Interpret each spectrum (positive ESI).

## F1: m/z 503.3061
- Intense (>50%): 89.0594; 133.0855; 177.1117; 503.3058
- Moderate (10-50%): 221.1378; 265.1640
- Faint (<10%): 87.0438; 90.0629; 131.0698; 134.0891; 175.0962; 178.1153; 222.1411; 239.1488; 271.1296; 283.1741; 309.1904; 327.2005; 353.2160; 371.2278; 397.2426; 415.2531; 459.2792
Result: C22H46O12, seen as [M+H]+. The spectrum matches undecaethylene glycol, OCCOCCOCCOCCOCCOCCOCCOCCOCCOCCOCCO (MSI level 2). Belongs to Organic oxygen compounds / Organooxygen compounds. Retention time: 157 s.

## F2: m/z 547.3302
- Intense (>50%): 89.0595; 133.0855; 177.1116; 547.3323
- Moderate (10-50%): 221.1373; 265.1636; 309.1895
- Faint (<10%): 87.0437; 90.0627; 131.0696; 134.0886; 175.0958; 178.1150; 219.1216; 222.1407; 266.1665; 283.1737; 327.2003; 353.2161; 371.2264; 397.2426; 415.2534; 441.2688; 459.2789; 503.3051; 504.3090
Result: Ion formula C24H51O13+; adduct and structure open. Likely class: Organooxygen compounds. Estimated probability 0.99. Retention time: 164 s.

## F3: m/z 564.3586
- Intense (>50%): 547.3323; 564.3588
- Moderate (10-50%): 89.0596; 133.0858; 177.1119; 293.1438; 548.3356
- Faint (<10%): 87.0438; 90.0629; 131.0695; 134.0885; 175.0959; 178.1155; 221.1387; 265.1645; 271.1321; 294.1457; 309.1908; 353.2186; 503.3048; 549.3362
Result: Formula C24H50O13, ion [M+NH4]+. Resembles dodecaethylene glycol (C(CO)OCCOCCOCCOCCOCCOCCOCCOCCOCCOCCOCCO) but not peak for peak; possibly an isomer. (Organic oxygen compounds / Organooxygen compounds). Retention time: 164 s.

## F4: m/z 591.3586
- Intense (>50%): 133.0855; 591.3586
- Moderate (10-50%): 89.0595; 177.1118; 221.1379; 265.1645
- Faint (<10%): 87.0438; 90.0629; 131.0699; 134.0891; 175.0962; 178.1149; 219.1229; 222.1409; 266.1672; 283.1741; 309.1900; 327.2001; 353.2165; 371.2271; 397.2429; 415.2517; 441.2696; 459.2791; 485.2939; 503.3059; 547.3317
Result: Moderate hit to HO-PEG13-OH, C(COCCOCCOCCO)OCCOCCOCCOCCOCCOCCOCCOCCOCCO; C26H54O14 as [M+H]+. The formula is firmer than the structure. Retention time: 170 s.

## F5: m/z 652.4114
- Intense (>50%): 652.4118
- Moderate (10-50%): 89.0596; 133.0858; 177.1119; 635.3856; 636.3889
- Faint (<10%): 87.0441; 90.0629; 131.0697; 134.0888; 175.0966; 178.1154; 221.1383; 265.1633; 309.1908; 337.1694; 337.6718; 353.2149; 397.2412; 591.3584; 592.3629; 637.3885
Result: Level 3: C28H58O15 | [M+NH4]+ | HO-PEG14-OH or isomer | O(CCOCCOCCOCCOCCOCCOCCO)CCOCCOCCOCCOCCOCCOCCO. Retention time: 172 s.

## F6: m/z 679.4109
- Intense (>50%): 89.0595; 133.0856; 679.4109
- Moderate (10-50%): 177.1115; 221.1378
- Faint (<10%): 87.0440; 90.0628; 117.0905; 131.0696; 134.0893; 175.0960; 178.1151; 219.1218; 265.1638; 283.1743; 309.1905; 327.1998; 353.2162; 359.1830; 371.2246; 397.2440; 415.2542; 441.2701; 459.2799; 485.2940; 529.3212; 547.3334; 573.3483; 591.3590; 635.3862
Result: Ion formula C30H63O16+; adduct and structure open. Likely class: Organooxygen compounds. Estimated probability 0.98. Retention time: 176 s.

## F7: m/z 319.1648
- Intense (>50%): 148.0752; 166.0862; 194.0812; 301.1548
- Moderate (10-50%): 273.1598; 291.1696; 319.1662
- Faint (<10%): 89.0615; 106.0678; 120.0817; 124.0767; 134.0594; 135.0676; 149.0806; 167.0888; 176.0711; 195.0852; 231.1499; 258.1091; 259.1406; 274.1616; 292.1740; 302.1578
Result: C17H23N2O4+; most likely C17H22N2O4 as [M+H]+. No structure assigned. Estimated probability 0.96. Retention time: 192 s.

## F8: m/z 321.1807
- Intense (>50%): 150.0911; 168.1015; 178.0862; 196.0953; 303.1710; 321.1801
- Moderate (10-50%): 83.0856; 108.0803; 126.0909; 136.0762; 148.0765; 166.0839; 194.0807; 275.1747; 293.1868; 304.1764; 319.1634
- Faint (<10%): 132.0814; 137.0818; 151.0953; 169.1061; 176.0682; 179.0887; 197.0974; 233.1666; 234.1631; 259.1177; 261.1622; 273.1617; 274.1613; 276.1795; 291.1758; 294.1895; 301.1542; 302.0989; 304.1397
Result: C17H25N2O4+; most likely C17H24N2O4 as [M+H]+. No structure assigned. Estimated probability 0.89. Retention time: 200 s.

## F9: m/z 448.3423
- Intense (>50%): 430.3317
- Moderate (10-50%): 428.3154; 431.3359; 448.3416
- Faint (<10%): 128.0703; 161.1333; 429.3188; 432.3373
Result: Ion formula C27H46NO4+; adduct and structure open. Likely class: Steroids and steroid derivatives. Estimated probability 1.00. Retention time: 206 s.

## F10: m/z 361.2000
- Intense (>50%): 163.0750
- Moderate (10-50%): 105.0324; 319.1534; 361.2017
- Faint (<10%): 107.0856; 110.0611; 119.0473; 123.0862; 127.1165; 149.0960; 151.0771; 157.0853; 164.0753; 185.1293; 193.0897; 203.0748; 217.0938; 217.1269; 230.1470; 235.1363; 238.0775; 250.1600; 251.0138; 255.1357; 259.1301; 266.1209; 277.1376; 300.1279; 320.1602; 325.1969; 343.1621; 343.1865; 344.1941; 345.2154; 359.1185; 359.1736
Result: Ion formula C21H29O5+; adduct and structure open. Estimated probability 0.97. Retention time: 212 s.

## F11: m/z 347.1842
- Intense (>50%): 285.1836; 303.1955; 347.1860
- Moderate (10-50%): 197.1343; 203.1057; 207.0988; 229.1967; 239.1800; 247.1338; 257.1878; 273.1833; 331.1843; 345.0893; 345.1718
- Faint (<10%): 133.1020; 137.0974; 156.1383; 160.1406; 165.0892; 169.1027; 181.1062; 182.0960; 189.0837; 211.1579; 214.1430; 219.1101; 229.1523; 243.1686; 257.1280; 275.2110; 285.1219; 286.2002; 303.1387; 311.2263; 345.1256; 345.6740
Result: Ion formula C20H27O5+; adduct and structure open. Estimated probability 0.92. Retention time: 213 s.

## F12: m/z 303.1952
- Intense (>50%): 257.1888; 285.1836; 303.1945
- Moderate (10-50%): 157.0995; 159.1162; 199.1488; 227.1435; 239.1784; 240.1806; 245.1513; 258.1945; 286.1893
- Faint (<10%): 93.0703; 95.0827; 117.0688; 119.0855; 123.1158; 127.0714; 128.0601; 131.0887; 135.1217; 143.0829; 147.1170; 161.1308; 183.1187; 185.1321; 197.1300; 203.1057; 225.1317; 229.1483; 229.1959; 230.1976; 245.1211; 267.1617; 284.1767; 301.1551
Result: Ion formula C19H27O3+; adduct and structure open. Estimated probability 1.00. Retention time: 216 s.

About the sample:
Organism: Homo sapiens
MS platform: maXis
Material: feces
Dataset: Danone fermentation study
Tags: fecal, fermentation, fermented foods
